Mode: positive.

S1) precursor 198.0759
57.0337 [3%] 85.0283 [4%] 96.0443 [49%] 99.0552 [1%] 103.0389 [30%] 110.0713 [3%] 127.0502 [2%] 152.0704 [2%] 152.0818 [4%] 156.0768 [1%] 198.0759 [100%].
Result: Ion formula C9H12NO4+; adduct and structure open. Possibly formed in the source. Elutes at 156 s.
Peak formulas, by exact mass: m/z 57.0337 C3H5O+; m/z 85.0283 C4H5O2+; m/z 96.0443 C5H6NO+; m/z 103.0389 C4H7O3+ (C5H5NO lost); m/z 198.0759 C9H12NO4+ precursor

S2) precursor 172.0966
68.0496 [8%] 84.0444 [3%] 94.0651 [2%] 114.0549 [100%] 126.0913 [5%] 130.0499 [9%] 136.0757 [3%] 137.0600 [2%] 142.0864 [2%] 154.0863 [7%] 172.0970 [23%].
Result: Ion formula C8H14NO3+; adduct and structure open. Elutes at 161 s.
Peak formulas, by exact mass: m/z 68.0496 C4H6N+; m/z 114.0549 C5H8NO2+ (C3H6O lost); m/z 126.0913 C7H12NO+ (CH2O2 lost); m/z 130.0499 C5H8NO3+ (C3H6 lost); m/z 154.0863 C8H12NO2+ (H2O lost); m/z 172.0970 C8H14NO3+ precursor

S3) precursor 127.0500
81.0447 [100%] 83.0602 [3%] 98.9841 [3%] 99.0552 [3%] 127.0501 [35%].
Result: Ion formula C5H7N2O2+; adduct and structure open. Elutes at 156 s.
Peak formulas, by exact mass: m/z 81.0447 C4H5N2+ (CH2O2 lost); m/z 127.0501 C5H7N2O2+ precursor

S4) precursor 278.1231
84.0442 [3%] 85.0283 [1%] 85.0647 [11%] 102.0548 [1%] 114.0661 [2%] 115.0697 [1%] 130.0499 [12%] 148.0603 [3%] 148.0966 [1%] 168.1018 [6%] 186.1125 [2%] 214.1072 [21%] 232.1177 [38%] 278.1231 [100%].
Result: Ion C11H20NO7+, likely [M+H]+ of C11H19NO7; structure open. Elutes at 159 s.
Peak formulas, by exact mass: m/z 84.0442 C4H6NO+; m/z 85.0647 C5H9O+; m/z 130.0499 C5H8NO3+; m/z 148.0603 C5H10NO4+; m/z 168.1018 C9H14NO2+; m/z 186.1125 C9H16NO3+ (C2H4O4 lost); m/z 214.1072 C10H16NO4+ (CH2O2 + H2O lost); m/z 232.1177 C10H18NO5+ (CH2O2 lost); m/z 278.1231 C11H20NO7+ precursor

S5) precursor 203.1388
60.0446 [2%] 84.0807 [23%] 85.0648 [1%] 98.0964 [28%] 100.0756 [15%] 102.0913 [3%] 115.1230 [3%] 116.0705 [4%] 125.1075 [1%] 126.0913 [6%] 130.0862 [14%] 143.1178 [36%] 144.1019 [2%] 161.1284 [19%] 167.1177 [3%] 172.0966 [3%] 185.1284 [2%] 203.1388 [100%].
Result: Ion formula C9H19N2O3+; adduct and structure open. Elutes at 158 s.
Peak formulas, by exact mass: m/z 60.0446 C2H6NO+; m/z 84.0807 C5H10N+; m/z 98.0964 C6H12N+; m/z 100.0756 C5H10NO+; m/z 102.0913 C5H12NO+; m/z 115.1230 C6H15N2+ (C3H4O3 lost); m/z 116.0705 C5H10NO2+ (C4H9NO lost); m/z 126.0913 C7H12NO+ (C2H7NO2 lost); m/z 130.0862 C6H12NO2+ (C3H7NO lost); m/z 143.1178 C7H15N2O+ (C2H4O2 lost); m/z 144.1019 C7H14NO2+ (C2H5NO lost); m/z 161.1284 C7H17N2O2+ (C2H2O lost); m/z 167.1177 C9H15N2O+ (2 H2O lost); m/z 172.0966 C8H14NO3+ (CH5N lost); m/z 185.1284 C9H17N2O2+ (H2O lost); m/z 203.1388 C9H19N2O3+ precursor

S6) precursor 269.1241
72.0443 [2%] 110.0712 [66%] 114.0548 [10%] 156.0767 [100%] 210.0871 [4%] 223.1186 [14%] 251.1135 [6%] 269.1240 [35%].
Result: [M+H]+, C11H16N4O4, C(C)(=O)NCCC(=O)NC(Cc1cnc[nH]1)C(=O)O, N-Acetyl-L-carnosine [level 2]. Elutes at 159 s.
Peak formulas, by exact mass: m/z 72.0443 C3H6NO+; m/z 110.0712 C5H8N3+ histidine immonium; m/z 114.0548 C5H8NO2+; m/z 156.0767 C6H10N3O2+; m/z 210.0871 C9H12N3O3+ (C2H5NO lost); m/z 223.1186 C10H15N4O2+ (CH2O2 lost); m/z 251.1135 C11H15N4O3+ (H2O lost); m/z 269.1240 C11H17N4O4+ precursor

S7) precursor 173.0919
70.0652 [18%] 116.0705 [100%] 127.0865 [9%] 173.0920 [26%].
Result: [M+H]+ of C7H12N2O3: Glycyl-L-proline, NCC(=O)N1CCCC1C(=O)O, or an isomer much like it. Likely class: Carboxylic acids and derivatives. Elutes at 158 s.
Peak formulas, by exact mass: m/z 70.0652 C4H8N+; m/z 116.0705 C5H10NO2+ (C2H3NO lost); m/z 127.0865 C6H11N2O+ (CH2O2 lost); m/z 173.0920 C7H13N2O3+ precursor
Ranked candidates for C7H12N2O3 [M+H]+: 0.90 Glycyl-L-proline, NCC(=O)N1CCCC1C(=O)O; 0.10 none of these

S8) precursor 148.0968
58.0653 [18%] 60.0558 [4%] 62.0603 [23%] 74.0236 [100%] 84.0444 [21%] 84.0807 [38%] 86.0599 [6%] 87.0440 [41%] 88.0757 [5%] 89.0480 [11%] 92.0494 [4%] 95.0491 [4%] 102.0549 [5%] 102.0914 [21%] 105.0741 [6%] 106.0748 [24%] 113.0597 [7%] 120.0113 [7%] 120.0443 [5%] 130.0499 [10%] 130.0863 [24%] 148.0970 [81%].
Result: Ion formula C6H14NO3+; adduct and structure open. Likely class: Carboxylic acids and derivatives. Elutes at 160 s.
Peak formulas, by exact mass: m/z 58.0653 C3H8N+ (C3H6O3 lost); m/z 62.0603 C2H8NO+ (C4H6O2 lost); m/z 74.0236 C2H4NO2+ (C4H10O lost); m/z 84.0444 C4H6NO+ (C2H8O2 lost); m/z 84.0807 C5H10N+ (CH2O2 + H2O lost); m/z 86.0599 C4H8NO+ (C2H6O2 lost); m/z 87.0440 C4H7O2+ (C2H7NO lost); m/z 88.0757 C4H10NO+ (C2H4O2 lost); m/z 95.0491 C6H7O+ (2 H2O + NH3 lost); m/z 102.0549 C4H8NO2+ (C2H6O lost); m/z 102.0914 C5H12NO+ (CH2O2 lost); m/z 113.0597 C6H9O2+ (H2O + NH3 lost); m/z 130.0863 C6H12NO2+ (H2O lost); m/z 148.0970 C6H14NO3+ precursor

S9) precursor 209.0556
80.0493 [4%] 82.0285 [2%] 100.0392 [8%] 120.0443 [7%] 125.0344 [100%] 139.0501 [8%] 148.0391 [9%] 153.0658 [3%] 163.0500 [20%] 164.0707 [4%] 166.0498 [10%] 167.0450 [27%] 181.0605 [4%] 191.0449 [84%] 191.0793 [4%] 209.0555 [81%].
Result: Ion formula C9H9N2O4+; adduct and structure open. Elutes at 161 s.
Peak formulas, by exact mass: m/z 100.0392 C4H6NO2+; m/z 120.0443 C7H6NO+ (C2H3NO3 lost); m/z 125.0344 C5H5N2O2+ (C4H4O2 lost); m/z 139.0501 C6H7N2O2+ (C3H2O2 lost); m/z 148.0391 C8H6NO2+ (CH3NO2 lost); m/z 163.0500 C8H7N2O2+ (CH2O2 lost); m/z 166.0498 C8H8NO3+ (HNCO lost); m/z 167.0450 C7H7N2O3+ (C2H2O lost); m/z 181.0605 C8H9N2O3+ (CO lost); m/z 191.0449 C9H7N2O3+ (H2O lost); m/z 209.0555 C9H9N2O4+ precursor

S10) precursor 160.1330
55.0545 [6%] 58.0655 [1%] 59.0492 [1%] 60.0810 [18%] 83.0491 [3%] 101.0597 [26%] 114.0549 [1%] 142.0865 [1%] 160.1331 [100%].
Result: Ion formula C8H18NO2+; adduct and structure open. Elutes at 159 s.
Peak formulas, by exact mass: m/z 55.0545 C4H7+; m/z 60.0810 C3H10N+; m/z 83.0491 C5H7O+ (C3H11NO lost); m/z 101.0597 C5H9O2+ (C3H9N lost); m/z 160.1331 C8H18NO2+ precursor

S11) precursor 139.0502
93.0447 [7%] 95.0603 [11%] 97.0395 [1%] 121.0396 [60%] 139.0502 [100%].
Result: C6H6N2O2, seen as [M+H]+. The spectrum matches Urocanic acid, O=C(O)C=Cc1c[nH]cn1 (MSI level 2). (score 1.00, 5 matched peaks). Elutes at 160 s.
Peak formulas, by exact mass: m/z 93.0447 C5H5N2+ (CH2O2 lost); m/z 95.0603 C5H7N2+ (CO2 lost); m/z 97.0395 C4H5N2O+ (C2H2O lost); m/z 121.0396 C6H5N2O+ (H2O lost); m/z 139.0502 C6H7N2O2+ precursor

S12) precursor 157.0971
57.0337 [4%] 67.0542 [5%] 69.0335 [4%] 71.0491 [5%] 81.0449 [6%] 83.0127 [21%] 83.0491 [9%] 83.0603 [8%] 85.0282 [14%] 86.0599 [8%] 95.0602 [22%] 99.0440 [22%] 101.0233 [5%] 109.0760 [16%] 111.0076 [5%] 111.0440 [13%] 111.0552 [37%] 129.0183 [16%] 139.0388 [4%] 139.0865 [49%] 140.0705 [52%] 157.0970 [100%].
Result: Ion formula C7H13N2O2+; adduct and structure open. Elutes at 156 s.
Peak formulas, by exact mass: m/z 57.0337 C3H5O+; m/z 67.0542 C5H7+ (C2H6N2O2 lost); m/z 69.0335 C4H5O+ (C3H8N2O lost); m/z 71.0491 C4H7O+ (C3H6N2O lost); m/z 81.0449 C4H5N2+ (C3H8O2 lost); m/z 83.0127 C4H3O2+ (C3H10N2 lost); m/z 83.0491 C5H7O+ (C2H6N2O lost); m/z 83.0603 C4H7N2+ (C3H6O2 lost); m/z 85.0282 C4H5O2+ (C3H8N2 lost); m/z 86.0599 C4H8NO+ (C3H5NO lost); m/z 95.0602 C5H7N2+ (C2H6O2 lost); m/z 99.0440 C5H7O2+ (C2H6N2 lost); m/z 109.0760 C6H9N2+ (CH4O2 lost); m/z 111.0440 C6H7O2+ (CH6N2 lost); m/z 111.0552 C5H7N2O+ (C2H6O lost); m/z 139.0865 C7H11N2O+ (H2O lost); m/z 140.0705 C7H10NO2+ (NH3 lost); m/z 157.0970 C7H13N2O2+ precursor

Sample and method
Species: Homo sapiens
Material: urine
Treatment: smokers
Method: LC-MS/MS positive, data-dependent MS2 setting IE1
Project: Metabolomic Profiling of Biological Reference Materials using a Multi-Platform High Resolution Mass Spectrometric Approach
